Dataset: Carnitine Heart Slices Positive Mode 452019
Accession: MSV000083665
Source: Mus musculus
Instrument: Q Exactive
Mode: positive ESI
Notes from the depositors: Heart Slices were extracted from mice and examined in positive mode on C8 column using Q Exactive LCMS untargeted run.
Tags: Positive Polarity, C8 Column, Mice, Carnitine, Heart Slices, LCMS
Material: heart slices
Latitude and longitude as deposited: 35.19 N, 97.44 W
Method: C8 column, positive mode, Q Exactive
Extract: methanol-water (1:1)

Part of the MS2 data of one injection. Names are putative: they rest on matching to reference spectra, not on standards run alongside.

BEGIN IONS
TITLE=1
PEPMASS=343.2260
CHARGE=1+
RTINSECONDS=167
55.055 25 C4H7+
57.034 23 C3H5O+
57.071 24 C4H9+
67.055 55 C5H7+
69.070 23 C5H9+
79.055 46 C6H7+
81.070 62 C6H9+
85.029 100 C4H5O2+
91.055 73 C7H7+
93.070 49 C7H9+
95.086 37 C7H11+
105.070 54 C8H9+
107.086 24 C8H11+
117.070 50 C9H9+
119.086 35 C9H11+
129.070 44 C10H9+
131.086 49 C10H11+
133.101 22 C10H13+
141.070 23 C11H9+
143.086 41 C11H11+
145.101 27 C11H13+ (C11H18O3 lost)
155.085 24 C12H11+ (C10H20O3 lost)
157.101 24 C12H13+ (C10H18O3 lost)
169.101 21 C13H13+ (C9H18O3 lost)
184.073 30
240.232 43
325.216 45 C22H29O2+ (H2O lost)
343.226 61 C22H31O3+ precursor
END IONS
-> Level 4: C22H31O3+.

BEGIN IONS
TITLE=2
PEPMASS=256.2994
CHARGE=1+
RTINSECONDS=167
57.071 6 C4H9+ (C13H29N lost)
58.066 2 C3H8N+ (C14H30 lost)
60.081 22 C3H10N+ (C14H28 lost)
61.085 1
71.086 3 C5H11+ (C12H27N lost)
85.102 1 C6H13+ (C11H25N lost)
126.055 1
256.299 100 C17H38N+ precursor
END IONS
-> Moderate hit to Trimethyltetradecylammonium, CCCCCCCCCCCCCC[N+](C)(C)C; C17H38N as [M]+. The formula is firmer than the structure. Chain, branch and double-bond positions are not determined. (Organic nitrogen compounds / Organonitrogen compounds)

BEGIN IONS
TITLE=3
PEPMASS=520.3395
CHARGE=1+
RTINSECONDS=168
60.081 9 C3H10N+
71.074 3
86.097 36 C5H12N+
98.984 3
104.107 29 C5H14NO+
125.000 24 C2H6O4P+
184.073 100 C5H15NO4P+
185.077 4
502.329 2
520.340 9 C26H51NO7P+ precursor
END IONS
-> Fragments are those of a lysophosphatidylcholine. Mass fits LPC 18:2, C26H50NO7P, as [M+H]+. The chain is known only by its carbons and double bonds.

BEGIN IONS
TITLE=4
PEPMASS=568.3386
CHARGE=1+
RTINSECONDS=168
60.081 10 C3H10N+
71.074 4
86.097 39 C5H12N+
98.984 3
104.107 31 C5H14NO+
125.000 25 C2H6O4P+
184.073 100 C5H15NO4P+
185.077 5
568.339 6 C30H51NO7P+ precursor
END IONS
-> LPC 22:6, C30H50NO7P, [M+H]+; lysophosphatidylcholine by its class-specific fragments. Double-bond position and branching are not determined.

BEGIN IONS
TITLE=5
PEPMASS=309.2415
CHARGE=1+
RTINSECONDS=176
55.055 46 C4H7+
57.071 46 C4H9+
67.055 100 C5H7+
69.070 42 C5H9+
71.086 69 C5H11+
79.055 52 C6H7+
81.034 21 C5H5O+
81.070 77 C6H9+
83.086 32 C6H11+
91.055 27 C7H7+
93.070 56 C7H9+
95.086 51 C7H11+
97.102 35 C7H13+
99.081 35 C6H11O+
105.070 23 C8H9+
107.086 40 C8H11+
109.101 35 C8H13+
119.086 17 C9H11+ (C10H22O3 lost)
121.101 25 C9H13+ (C10H20O3 lost)
125.096 25 C8H13O+ (C11H20O2 lost)
133.101 22 C10H13+ (C9H20O3 lost)
135.117 26 C10H15+ (C9H18O3 lost)
151.112 32 C10H15O+ (C9H18O2 lost)
203.127 23
213.940 15
271.982 31
277.216 95 C18H29O2+ (CH4O lost)
278.219 22
END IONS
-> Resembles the [M+H]+ spectrum of FA 18:3;O (m/z 295.2268); the precursor differs by +CH2. That gives C19H32O3 ([M+H]+). Likely change: one more CH2 (methylated form or homolog). The link is tentative.

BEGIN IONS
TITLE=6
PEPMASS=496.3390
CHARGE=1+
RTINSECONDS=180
57.071 3
60.081 16 C3H10N+
71.074 6
86.097 49 C5H12N+
87.100 2
98.985 3
104.107 97 C5H14NO+
105.111 5
125.000 27 C2H6O4P+
184.073 100 C5H15NO4P+
185.077 5
478.328 6
479.331 2
496.340 34 C24H51NO7P+ precursor
END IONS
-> LPC 16:0, C24H50NO7P, [M+H]+; lysophosphatidylcholine by its class-specific fragments.

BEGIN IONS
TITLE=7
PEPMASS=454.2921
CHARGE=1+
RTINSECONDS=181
55.055 5 C4H7+
57.034 8 C3H5O+
57.071 26 C4H9+
60.082 12 C3H10N+
62.061 28 C2H8NO+
67.055 7 C5H7+
69.071 8 C5H9+
71.086 16 C5H11+
81.070 11 C6H9+
83.086 6 C6H11+
85.029 100 C4H5O2+
85.102 8 C6H13+
86.032 4
86.097 9 C5H12N+
95.086 12 C7H11+
97.101 4 C7H13+
98.985 5 H4O4P+
109.101 5 C8H13+
125.000 4 C2H6O4P+
137.046 4
155.011 5 C3H8O5P+
184.073 21 C5H15NO4P+
282.278 11
313.273 96 C19H37O3+ (C2H8NO4P lost)
314.277 19
393.239 7 C19H38O6P+ (C2H7NO lost)
436.284 5 C21H43NO6P+ (H2O lost)
452.375 6
END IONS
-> The ion is C21H45NO7P+. Class: Glycerophospholipids.

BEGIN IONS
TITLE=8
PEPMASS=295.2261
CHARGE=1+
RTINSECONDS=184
55.055 37 C4H7+
57.071 17 C4H9+
67.055 84 C5H7+
69.070 39 C5H9+
71.086 41 C5H11+
79.055 43 C6H7+
81.034 29 C5H5O+
81.070 80 C6H9+
83.086 25 C6H11+
91.055 36 C7H7+
93.070 57 C7H9+
95.050 26 C6H7O+
95.086 57 C7H11+
97.101 17 C7H13+ (C11H18O3 lost)
99.081 22 C6H11O+ (C12H20O2 lost)
105.070 23 C8H9+ (C10H22O3 lost)
107.086 33 C8H11+ (C10H20O3 lost)
109.101 33 C8H13+ (C10H18O3 lost)
119.086 16 C9H11+ (C9H20O3 lost)
121.101 19 C9H13+ (C9H18O3 lost)
123.117 16 C9H15+ (C9H16O3 lost)
133.101 18 C10H13+ (C8H18O3 lost)
135.117 22 C10H15+ (C8H16O3 lost)
151.112 31 C10H15O+ (C8H16O2 lost)
161.132 19 C12H17+ (C6H14O3 lost)
179.143 27 C12H19O+ (C6H12O2 lost)
277.216 100 C18H29O2+ (H2O lost)
278.219 21
END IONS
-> The ion is C18H31O3+.
